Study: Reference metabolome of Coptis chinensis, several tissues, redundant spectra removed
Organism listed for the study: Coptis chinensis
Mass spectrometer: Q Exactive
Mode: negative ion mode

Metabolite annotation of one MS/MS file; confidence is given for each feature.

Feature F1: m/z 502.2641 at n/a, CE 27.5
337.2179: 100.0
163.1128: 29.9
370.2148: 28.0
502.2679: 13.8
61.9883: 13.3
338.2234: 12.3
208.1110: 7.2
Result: Level 4: C23H35F3N5O4-.
Peaks:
- 502.2679 C23H35F3N5O4- precursor
- 337.2179 C20H30FO3-
- 208.1110 C7H15FN3O3-
- 163.1128 C11H15O-

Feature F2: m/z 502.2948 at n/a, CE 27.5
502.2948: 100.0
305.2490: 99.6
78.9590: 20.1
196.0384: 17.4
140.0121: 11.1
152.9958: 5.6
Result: Level 3: LPE 20:3 | C25H46NO7P | [M-H]-.
Peaks:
- 502.2948 C25H45NO7P- precursor
- 305.2490 C20H33O2-
- 196.0384 C5H11NO5P-
- 152.9958 C3H6O5P-
- 140.0121 C2H7NO4P-
- 78.9590 O3P-

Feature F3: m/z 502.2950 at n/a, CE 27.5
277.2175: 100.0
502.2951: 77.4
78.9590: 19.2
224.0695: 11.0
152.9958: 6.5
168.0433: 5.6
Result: C25H45NO7P-; most likely C25H46NO7P as [M-H]-. No structure assigned. Likely class: Glycerophospholipids.
Structure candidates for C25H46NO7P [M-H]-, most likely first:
- 0.43 CCC=CCC=CCC=CCCCCCCCC(=O)OCC(O)COP(=O)(O)OCCN(C)C
- 0.57 something else
Peaks:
- 502.2951 C25H45NO7P- precursor
- 277.2175 C18H29O2-
- 224.0695 C7H15NO5P-
- 168.0433 C4H11NO4P-
- 152.9958 C3H6O5P-
- 78.9590 O3P-
